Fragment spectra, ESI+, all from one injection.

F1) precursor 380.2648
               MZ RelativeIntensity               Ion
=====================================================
          55.0544               489           C4H7+
          57.0337               770          C3H5O+
          67.0542               561           C5H7+
          79.0542               507           C6H7+
          81.0699               849           C6H9+
          84.0807               999
          86.0964               483
          93.0699               487           C7H9+
          95.0856               590          C7H11+
         107.0856               484          C8H11+
         109.1012               595          C8H13+
         120.0808               733
         155.1070               515        C9H15O2+
         291.1954               733 C18H27O3+ (H11NO4 lost)
Annotation: The ion is C18H38NO7+. tR 256 s.

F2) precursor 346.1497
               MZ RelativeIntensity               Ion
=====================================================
          67.0545               136           C5H7+
          81.0697               358           C6H9+
          85.0284               243         C4H5O2+
          85.0647               512          C5H9O+
         109.0646               241          C7H9O+
         127.0752               999        C7H11O2+
         133.1014               130         C10H13+
         147.0806               138 C10H11O+ (C5H13NO7 lost)
         161.0962               237 C11H13O+ (C4H11NO7 lost)
         207.1017               130 C12H15O3+ (C3H9NO5 lost)
         261.0763               113 C14H13O5+ (CH11NO3 lost)
         275.0913               140 C15H15O5+ (H9NO3 lost)
         293.1033               111
         311.1131               159 C15H19O7+ (H2O + NH3 lost)
Annotation: Ion C15H24NO8+, likely [M+NH4]+ of C15H20O8; structure open. tR 273 s.

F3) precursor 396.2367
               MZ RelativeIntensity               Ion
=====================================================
          60.0810               186         C3H10N+
          70.0651               263          C4H8N+
          79.0543               234           C6H7+
          81.0699               130           C6H9+
          84.0808               131         C5H10N+
          85.0284               999         C4H5O2+
          91.0543               164           C7H7+
          93.0699               141           C7H9+
         105.0702               174           C8H9+
         107.0493               126          C7H7O+
         121.0647               129          C8H9O+
         133.0649               165          C9H9O+
         234.1477               204
         396.2387               988 C21H34NO6+ (precursor)
Annotation: Level 3: CAR 14:4;O2 | C21H33NO6 | [M+H]+. tR 287 s.

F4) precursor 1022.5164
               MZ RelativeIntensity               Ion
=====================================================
          69.0334               123          C4H5O+
          85.0284               999         C4H5O2+
          95.0855               101          C7H11+
          97.0283               228         C5H5O2+
         109.0284                99         C6H5O2+
         127.0389               259         C6H7O3+
         145.0496               580         C6H9O4+
         163.0602               301        C6H11O5+
         187.1481               167         C14H19+
         203.1432               105        C14H19O+
         325.1120               329      C12H21O10+
         455.3163               117       C29H43O4+
         473.3250               266       C29H45O5+
         501.3228                89       C30H45O6+
Annotation: Ion C48H80NO22+, likely [M+NH4]+ of C48H76O22; structure open. tR 315 s.

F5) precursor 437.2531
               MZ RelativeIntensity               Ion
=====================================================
          67.0543                97           C5H7+
          81.0697                75           C6H9+
          84.0806                78
          91.0540                73           C7H7+
          93.0696                84           C7H9+
          95.0853               107          C7H11+
         105.0698                65           C8H9+
         107.0854                70          C8H11+
         119.0853                85          C9H11+
         121.1009                56          C9H13+
         133.1012               113         C10H13+
         159.1163                72         C12H15+
         419.2412               281 C24H35O6+ (H2O lost)
         437.2518               999 C24H37O7+ (precursor)
Annotation: The ion is best explained as C24H37O7+. tR 323 s.

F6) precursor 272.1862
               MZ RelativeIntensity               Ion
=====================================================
          55.0545                32
          60.0809                98         C3H10N+
          70.0651                46          C4H8N+
          81.0698                31
          83.0854                75 C6H11+ (C8H15NO4 lost)
          85.0284               999 C4H5O2+ (C10H21NO2 lost)
         141.0655                33
         191.0704                39
         209.0800                85
         213.1130               111 C11H17O4+ (C3H9N lost)
         272.1859               362 C14H26NO4+ (precursor)
Annotation: acylcarnitine; CAR 7:1; C14H25NO4; [M+H]+. tR 249 s.

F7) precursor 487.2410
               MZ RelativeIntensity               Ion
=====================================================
          70.0652               999          C4H8N+
          72.0809                55         C4H10N+
          84.0444                38
          84.0808               133         C5H10N+
          86.0964               219         C5H12N+
         102.0549                50        C4H8NO2+
         116.0706                72       C5H10NO2+
         130.0650                61          C9H8N+
         157.0972                39
         170.1172                34
         215.1389               249     C10H19N2O3+
         216.1423                45
         245.1130               457     C10H17N2O5+
         302.1723                54
Annotation: Ion C21H35N4O9+, likely [M+H]+ of C21H34N4O9; structure open. Likely class: Polypeptides. tR 220 s.
Possible structures for C21H34N4O9 [M+H]+ (probability): CC(C)CC(N)C(=O)NC(CCC(=O)O)C(=O)N1CCCC1C(=O)NC(CCC(=O)O)C(=O)O (in silico): 7%; CCC(C)C(N)C(=O)NC(CCC(=O)O)C(=O)N1CCCC1C(=O)NC(CCC(=O)O)C(=O)O (in silico): 5%; not listed: 88%

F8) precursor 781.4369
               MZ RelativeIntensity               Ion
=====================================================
          81.0700               357           C6H9+
          95.0854               826          C7H11+
         105.0699               279           C8H9+
         107.0854               397          C8H11+
         109.1011               337          C8H13+
         119.0854               373          C9H11+
         133.1008               294         C10H13+
         141.0182               668         C6H5O4+
         147.1166               300         C11H15+
         159.1166               279         C12H15+
         261.1852               355
         419.3285               277
         437.3413               999       C30H45O2+
         455.3512               802       C30H47O3+
Annotation: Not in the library, but it fragments like Cauloside C (CC1(C)CCC2(C(=O)O)CCC3(C)C(=CCC4C5(C)CCC(OC6OCC(O)C(O)C6OC6OC(CO)C(O)C(O)C6O)C(C)(CO)C5CCC43C)C2C1) offset by +13.9793 = +O -H2. (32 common, 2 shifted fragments) That gives C41H64O14 ([M+H]+). The scaffold is a hypothesis. tR 324 s.

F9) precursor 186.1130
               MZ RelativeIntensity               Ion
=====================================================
          55.0544               118 C4H7+ (C5H9NO3 lost)
          69.0336                99 C4H5O+ (C5H11NO2 lost)
          83.0854               204 C6H11+ (C3H5NO3 lost)
          84.0443                34
          84.0807                52 C5H10N+ (C4H6O3 lost)
          98.0964                33 C6H12N+ (C3H4O3 lost)
         126.0913               999 C7H12NO+ (C2H4O2 lost)
         130.0859                36
         140.1069               187 C8H14NO+ (CH2O2 lost)
         186.1124               316 C9H16NO3+ (precursor)
Annotation: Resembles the [M+H]+ spectrum of Levetiracetam acid (CCC(C(=O)O)N1CCCC1=O, m/z 172.0968); the precursor differs by +CH2. (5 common, 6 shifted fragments) Ion C9H16NO3+, neutral C9H15NO3. Treat the relationship as a lead only. tR 243 s.

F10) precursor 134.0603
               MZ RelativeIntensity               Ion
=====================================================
          56.0498                25
          57.0337                67 C3H5O+ (C5H3N lost)
          67.0833                13
          73.0648                18
          79.0542                59 C6H7+ (C2HNO lost)
          80.0495                15 C5H6N+ (C3H2O lost)
          86.0600                57
         104.0708                41
         105.0452                15
         106.0652               157 C7H8N+ (CO lost)
         107.0492               106 C7H7O+ (HCN lost)
         116.0494                35 C8H6N+ (H2O lost)
         116.0707                64
         134.0600               999 C8H8NO+ (precursor)
Annotation: The ion is C8H8NO+. Likely class: Indoles and derivatives. tR 195 s.

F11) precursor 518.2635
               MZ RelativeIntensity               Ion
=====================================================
          70.0651               999          C4H8N+
          72.0808                79         C4H10N+
          84.0443               130         C4H6NO+
          84.0808               165         C5H10N+
          86.0962               108         C5H12N+
          98.0600                87         C5H8NO+
         110.0712                46         C5H8N3+
         116.0706               133       C5H10NO2+
         126.0550                80        C6H8NO2+
         181.0971               181      C9H13N2O2+
         195.1124                60     C10H15N2O2+
         209.0917               129     C10H13N2O3+
         213.1232               321     C10H17N2O3+
         310.1759               507     C15H24N3O4+
Annotation: Ion C25H36N5O7+, likely [M+H]+ of C25H35N5O7; structure open. tR 211 s.

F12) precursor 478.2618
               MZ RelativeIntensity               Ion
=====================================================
          81.0698               167           C6H9+
          93.0699               187           C7H9+
         105.0701               240           C8H9+
         107.0857               188          C8H11+
         119.0856               299          C9H11+
         120.0809               176         C8H10N+
         123.0805               195         C8H11O+
         126.0220               977       C2H8NO3S+
         133.1012               359         C10H13+
         159.1172               160         C12H15+
         243.1741               164        C17H23O+
         335.2364               386 C24H31O+ (C2H9NO4S lost)
         353.2470               647 C24H33O2+ (C2H7NO3S lost)
         478.2611               999 C26H40NO5S+ (precursor)
Annotation: The ion is C26H40NO5S+. Likely class: Steroids and steroid derivatives. tR 304 s.

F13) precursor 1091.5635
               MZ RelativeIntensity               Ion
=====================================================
          61.0286               265
          73.0283               358         C3H5O2+
          85.0284               671         C4H5O2+
          91.0390               256
          95.0856               532          C7H11+
          97.0285               316         C5H5O2+
         107.0856               281          C8H11+
         109.1012               394          C8H13+
         119.0855               300          C9H11+
         121.1013               270          C9H13+
         141.0184               605         C6H5O4+
         163.0601               290        C6H11O5+
         203.1793               385         C15H23+
         423.3618               999        C30H47O+
Annotation: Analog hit: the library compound | CC1(C)CC2C3=CCC4C5(C)CCC(OC6OC(C(=O)O)C(O)C(O)C6OC6OC(CO)C(O)C(O)C6O)C(C)(CO)C5CCC4(C)C3(C)CCC2(C)C(OC2OCC(O)C(OC3OC(CO)C(O)C(O)C3O)C2O)C1O | [M+H]+ | delta -15.9949 | -O. (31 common, 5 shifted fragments) Formula C53H86O23, [M+H]+. The link is tentative. tR 300 s.

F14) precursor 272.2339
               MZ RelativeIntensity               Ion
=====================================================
          58.0652                33          C3H8N+
          70.0652                91          C4H8N+
          71.0491                52          C4H7O+
          72.0808               105         C4H10N+
          84.0807               108 C5H10N+ (C9H20N2O2 lost)
          86.0599                91 C4H8NO+ (C10H22N2O lost)
          86.0964                27
         100.0756               103 C5H10NO+ (C9H20N2O lost)
         112.1121                24
         114.0913               701 C6H12NO+ (C8H18N2O lost)
         128.1070               811 C7H14NO+ (C7H16N2O lost)
         142.1227                60 C8H16NO+ (C6H14N2O lost)
         272.2328               999 C14H30N3O2+ (precursor)
Annotation: The ion is C14H30N3O2+. tR 185 s.

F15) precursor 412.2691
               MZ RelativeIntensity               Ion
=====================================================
          60.0810               216         C3H10N+
          67.0542               229           C5H7+
          81.0698               260           C6H9+
          85.0284               665         C4H5O2+
          93.0700               161           C7H9+
          95.0856               237          C7H11+
         105.0699               131           C8H9+
         107.0855               173          C8H11+
         109.1010               148          C8H13+
         119.0854               128          C9H11+
         135.0807               214         C9H11O+
         233.1532               192 C15H21O2+ (C7H17NO4 lost)
         279.2325               162 C18H31O2+ (C4H7NO4 lost)
         412.2693               999 C22H38NO6+ (precursor)
Annotation: Lipid: CAR 15:3;O2 (C22H37NO6, [M+H]+). tR 308 s.

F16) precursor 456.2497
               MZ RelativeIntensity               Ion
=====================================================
          70.0651               535          C4H8N+
          72.0808               866         C4H10N+
          84.0808               444         C5H10N+
          86.0963               284         C5H12N+
         107.0490               344          C7H7O+
         119.0495               151          C8H7O+
         123.0443               166         C7H7O2+
         147.0439               431         C9H7O2+
         163.0388               598         C9H7O3+
         206.1175               938      C12H16NO2+
         222.1121               375      C12H16NO3+
         294.2177               496 C16H28N3O2+ (C9H6O3 lost)
         310.2120               120 C16H28N3O3+ (C9H6O2 lost)
         456.2509               999 C25H34N3O5+ (precursor)
Annotation: Ion C25H34N3O5+, likely [M+H]+ of C25H33N3O5; structure open. tR 219 s.
Possible structures for C25H33N3O5 [M+H]+ (probability): NCCCCN(CCCNC(=O)CCc1ccc(O)cc1)C(=O)C=Cc1ccc(O)c(O)c1 (in silico): 12%; O=C(C=Cc1ccc(O)c(O)c1)NCCCCNCCCNC(=O)CCc1ccc(O)cc1 (in silico): 5%; not listed: 83%

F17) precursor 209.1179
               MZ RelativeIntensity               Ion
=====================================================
          79.0542               529 C6H7+ (C6H10O3 lost)
          91.0543               283 C7H7+ (C5H10O3 lost)
          93.0699               350 C7H9+ (C5H8O3 lost)
         105.0701               293 C8H9+ (C4H8O3 lost)
         107.0856               579 C8H11+ (C4H6O3 lost)
         121.0648               341 C8H9O+ (C4H8O2 lost)
         121.1012               342 C9H13+ (C3H4O3 lost)
         131.0856               995 C10H11+ (C2H6O3 lost)
         145.1011               418 C11H13+ (CH2O2 + H2O lost)
         149.0962               999 C10H13O+ (C2H4O2 lost)
         163.0581               200
         163.1114               393 C11H15O+ (CH2O2 lost)
         191.1061               293 C12H15O2+ (H2O lost)
         209.1164               602 C12H17O3+ (precursor)
Annotation: The ion is C12H17O3+. tR 249 s.

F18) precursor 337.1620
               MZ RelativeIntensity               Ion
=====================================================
          60.0558                39
          70.0651                85          C4H8N+
          84.0807               148         C5H10N+
          86.0349               197
         234.1236               999 C12H16N3O2+ (C2H5N3O2 lost)
         252.1340                46 C12H18N3O3+ (C2H3N3O lost)
Annotation: Level 4: C14H20N6O4 | [M+H]+. tR 192 s.

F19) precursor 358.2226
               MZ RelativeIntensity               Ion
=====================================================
          60.0810               182         C3H10N+
          81.0698               135           C6H9+
          84.0807                85         C5H10N+
          85.0284               999         C4H5O2+
          93.0700                68           C7H9+
         107.0856                97          C8H11+
         109.1012               249          C8H13+
         123.1167                95          C9H15+
         133.1013               103         C10H13+
         151.1119               271        C10H15O+
         179.1065               196 C11H15O2+ (C7H17NO4 lost)
         253.1436                92 C14H21O4+ (C4H11NO2 lost)
         281.1386                80 C15H21O5+ (C3H11NO lost)
         358.2220               938 C18H32NO6+ (precursor)
Annotation: Lipid: CAR 11:2;O2 (C18H31NO6, [M+H]+). tR 256 s.

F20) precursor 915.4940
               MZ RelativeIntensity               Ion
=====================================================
          73.0284               333         C3H5O2+
          81.0699               278           C6H9+
          95.0855               635          C7H11+
          97.0284               327         C5H5O2+
         107.0856               401          C8H11+
         109.1012               376          C8H13+
         119.0856               297          C9H11+
         121.1013               370          C9H13+
         133.1012               298         C10H13+
         135.1168               264         C10H15+
         141.0183               630         C6H5O4+
         145.1012               284         C11H13+
         421.3462               935        C30H45O+
         439.3568               999       C30H47O2+
Annotation: The ion is C46H75O18+. tR 282 s.

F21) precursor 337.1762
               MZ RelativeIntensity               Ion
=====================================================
          79.0541                30
          81.0699                56           C6H9+
          84.0807                39
          96.0807                42         C6H10N+
         124.0757               158        C7H10NO+
         136.0757               546        C8H10NO+
         152.0704                35
         154.0862                47 C8H12NO2+ (C9H13NO3 lost)
         164.0705               999 C9H10NO2+ (C8H15NO3 lost)
         182.0812               753 C9H12NO3+ (C8H13NO2 lost)
         337.1793                37 C17H25N2O5+ (precursor)
Annotation: Ion formula probably C17H25N2O5+. This ion alone may not settle the call. tR 266 s.

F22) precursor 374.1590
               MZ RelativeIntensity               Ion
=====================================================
          60.0810               468         C3H10N+
          70.0652                81          C4H8N+
          82.0650               110          C5H8N+
          84.0808               168         C5H10N+
          86.0965                85         C5H12N+
          95.0491                68          C6H7O+
         107.0491               999          C7H7O+
         121.0285                91         C7H5O2+
         123.0442               155         C7H7O2+
         128.0706               192       C6H10NO2+
         195.0288                64 C9H7O5+ (C11H17NO lost)
         297.0757               142 C17H13O5+ (C3H11NO lost)
         315.0857               342 C17H15O6+ (C3H9N lost)
         374.1601               689 C20H24NO6+ (precursor)
Annotation: The ion is C20H24NO6+. tR 224 s.

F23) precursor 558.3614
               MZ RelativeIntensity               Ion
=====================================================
          70.0651               378          C4H8N+
          72.0807                89         C4H10N+
          84.0444               101         C4H6NO+
          84.0807               539         C5H10N+
          86.0964               999         C5H12N+
         116.0706                77       C5H10NO2+
         129.1022               201       C6H13N2O+
         130.0863               140       C6H12NO2+
         147.1125                92      C6H15N2O2+
         183.1126               178      C9H15N2O2+
         200.1389               124      C9H18N3O2+
         218.1500               115      C9H20N3O3+
         228.1342               274     C10H18N3O3+
         558.3624               637 C25H48N7O7+ (precursor)
Annotation: Ion C25H48N7O7+, likely [M+H]+ of C25H47N7O7; structure open. tR 195 s.

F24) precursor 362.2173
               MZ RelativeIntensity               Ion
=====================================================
          69.0699               144           C5H9+
          73.0284               571         C3H5O2+
          79.0542               344           C6H7+
          81.0699               238           C6H9+
          93.0699               376           C7H9+
         107.0856               176          C8H11+
         115.0390               180         C5H7O3+
         125.0598               141         C7H9O2+
         133.1015               147         C10H13+
         135.1168               743         C10H15+
         177.1278               159 C12H17O+ (C5H15NO6 lost)
         195.1381               999 C12H19O2+ (C5H13NO5 lost)
         291.1943               161
         309.2052               169
Annotation: The ion is C17H32NO7+. tR 289 s.

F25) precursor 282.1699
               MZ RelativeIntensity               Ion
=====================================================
          60.0809                31         C3H10N+
          85.0284               999 C4H5O2+ (C11H19NO2 lost)
          91.0542                67
          93.0698               126 C7H9+ (C8H15NO4 lost)
         121.0648               108 C8H9O+ (C7H15NO3 lost)
         139.0751                98 C8H11O2+ (C7H13NO2 lost)
         223.0963               237 C12H15O4+ (C3H9N lost)
         282.1692               256 C15H24NO4+ (precursor)
Annotation: Level 3: related to CAR 8:1, with -H4 (-4.0313 Da). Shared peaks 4, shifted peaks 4. Ion C15H24NO4+, neutral C15H23NO4. Likely change: four fewer hydrogens (two more double bonds or rings). The link is tentative. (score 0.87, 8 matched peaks). tR 258 s.

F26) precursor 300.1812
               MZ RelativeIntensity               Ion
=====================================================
          70.0652               339
          84.0808               188
          86.0966               275
          95.0492               182          C6H7O+
         105.0698               201 C8H9+ (C7H17NO5 lost)
         111.0441               136 C6H7O2+ (C9H19NO3 lost)
         119.0857               174 C9H11+ (C6H15NO5 lost)
         123.0802               151 C8H11O+ (C7H15NO4 lost)
         131.0853               146 C10H11+ (C5H15NO5 lost)
         135.0802               188 C9H11O+ (C6H15NO4 lost)
         175.0753               155
         203.1064               153 C13H15O2+ (C2H11NO3 lost)
         247.1322               428 C15H19O3+ (2 H2O + NH3 lost)
         265.1432               999 C15H21O4+ (H2O + NH3 lost)
Annotation: The ion is C15H26NO5+. tR 225 s.

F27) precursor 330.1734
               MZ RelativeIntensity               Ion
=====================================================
          67.0542               170           C5H7+
          81.0698               246           C6H9+
          93.0698               370           C7H9+
          95.0855               327          C7H11+
         107.0855               999          C8H11+
         109.1013               259          C8H13+
         121.1011               425          C9H13+
         126.0219               206       C2H8NO3S+
         149.1325               602 C11H17+ (C5H11NO4S lost)
         177.1635               189 C13H21+ (C3H7NO4S lost)
         187.1485               219 C14H19+ (C2H9NO4S lost)
         205.1586               724 C14H21O+ (C2H7NO3S lost)
         208.0636               169 C7H14NO4S+ (C9H14 lost)
         330.1730               245 C16H28NO4S+ (precursor)
Annotation: C16H28NO4S+ fits the precursor and fragments; [M+H]+ of C16H27NO4S. Structure not assigned. tR 293 s.

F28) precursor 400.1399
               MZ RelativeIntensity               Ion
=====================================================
          70.0652               253          C4H8N+
          84.0807               237         C5H10N+
          86.0965               112         C5H12N+
          95.0493                93          C6H7O+
         107.0491               999          C7H7O+
         120.0810                78         C8H10N+
         130.0863               104       C6H12NO2+
         165.0181               105         C8H5O4+
         179.0338               303         C9H7O4+
         285.0756               137 C16H13O5+ (C5H9NO2 lost)
         338.1388                85 C20H20NO4+ (CH2O3 lost)
         339.1202               145
         356.1483               149 C20H22NO5+ (CO2 lost)
         400.1383               802 C21H22NO7+ (precursor)
Annotation: Ion C21H22NO7+, likely [M+H]+ of C21H21NO7; structure open. tR 251 s.

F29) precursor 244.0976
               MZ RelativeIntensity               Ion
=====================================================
          70.0652               144 C4H8N+ (C10H6O3 lost)
          79.0542               263 C6H7+ (C8H7NO3 lost)
          85.0648               155 C5H9O+ (C9H5NO2 lost)
          96.0443               669 C5H6NO+ (C9H8O2 lost)
         103.0542               805 C8H7+ (C6H7NO3 lost)
         105.0698               110 C8H9+ (C6H5NO3 lost)
         107.0491               383 C7H7O+ (C7H7NO2 lost)
         131.0491               420 C9H7O+ (C5H7NO2 lost)
         180.1020               103
         191.1062               119
         198.1125               112
         209.1168               116
         226.1069                89
         244.0965               999 C14H14NO3+ (precursor)
Annotation: The ion is C14H14NO3+. tR 215 s.
Possible structures for C14H14NO3 [M]+ (probability): 2-(3-hydroxypyridin-1-ium-1-yl)-3-phenylpropanoate, O=C(O)C(Cc1ccccc1)[n+]1cccc(O)c1: 30%; not listed: 70%

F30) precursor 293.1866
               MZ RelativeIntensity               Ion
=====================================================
          55.0546                97           C4H7+
          67.0543                48           C5H7+
          79.0542                48           C6H7+
          81.0698                50           C6H9+
          83.0854               121          C6H11+
          95.0854                60 C7H11+ (C9H14N2O3 lost)
         108.0807               748 C7H10N+ (C9H15NO3 lost)
         122.0965                50 C8H12N+ (C8H13NO3 lost)
         126.0913                85 C7H12NO+ (C9H13NO2 lost)
         150.0913               168 C9H12NO+ (C7H13NO2 lost)
         168.1019               999 C9H14NO2+ (C7H11NO lost)
         275.1748                45 C16H23N2O2+ (H2O lost)
         275.2005                60
         293.1852               100 C16H25N2O3+ (precursor)
Annotation: The ion is C16H25N2O3+. tR 305 s.

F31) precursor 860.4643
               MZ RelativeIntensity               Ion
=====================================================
          85.0284               999         C4H5O2+
          95.0854               377          C7H11+
          97.0285               278         C5H5O2+
         119.0854               218          C9H11+
         127.0390               263         C6H7O3+
         145.0491               409         C6H9O4+
         145.1013               231         C11H13+
         163.0601               213        C6H11O5+
         187.1479               357         C14H19+
         201.1635               202         C15H21+
         203.1431               319        C14H19O+
         455.3147               276       C29H43O4+
         473.3254               934       C29H45O5+
         501.3196               187       C30H45O6+
Annotation: Ion C42H70NO17+, likely [M+NH4]+ of C42H66O17; structure open. Likely class: Prenol lipids. tR 323 s.

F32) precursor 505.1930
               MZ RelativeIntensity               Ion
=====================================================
          70.0288                54         C3H4NO+
          70.0652               786          C4H8N+
          84.0443               134         C4H6NO+
          84.0808               227         C5H10N+
          86.0600                74         C4H8NO+
          86.0964               216         C5H12N+
          88.0393               133        C3H6NO2+
         102.0549                89        C4H8NO2+
         116.0706               999       C5H10NO2+
         120.0807                53         C8H10N+
         136.0758               261        C8H10NO+
         196.0596                65       C9H10NO4+
         231.0974               111      C9H15N2O5+
         247.1074               109     C13H15N2O3+
Annotation: Ion C23H29N4O9+, likely [M+H]+ of C23H28N4O9; structure open. Likely class: Polypeptides. tR 208 s.
Possible structures for C23H28N4O9 [M+H]+ (probability): O=C(O)CC(NC(=O)C(Cc1ccc(O)cc1)NC(=O)C1CCC(=O)N1)C(=O)N1CCCC1C(=O)O (in silico): 20%; not listed: 80%

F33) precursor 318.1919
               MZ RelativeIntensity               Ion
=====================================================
          55.0545                82           C4H7+
          60.0810               181         C3H10N+
          83.0855               289          C6H11+
          84.0807                76         C5H10N+
          85.0284               999         C4H5O2+
          86.0963               318         C5H12N+
         102.0549               122        C4H8NO2+
         111.0805               125         C7H11O+
         114.0662               192
         139.0752               109 C8H11O2+ (C7H17NO4 lost)
         157.0859               216 C8H13O3+ (C7H15NO3 lost)
         175.0965               209 C8H15O4+ (C7H13NO2 lost)
         259.1173               113 C12H19O6+ (C3H9N lost)
         318.1902               938 C15H28NO6+ (precursor)
Annotation: CAR 8:1;O2, C15H27NO6, [M+H]+; acylcarnitine by its class-specific fragments. tR 209 s.

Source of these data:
Organism or sample type: Mus musculus
Acquired on: Q Exactive
Method: Q Exactive
Material: feces
Strain: C57BL/6J
Title: Hyperglycemic Gut Antibiotic Resilience
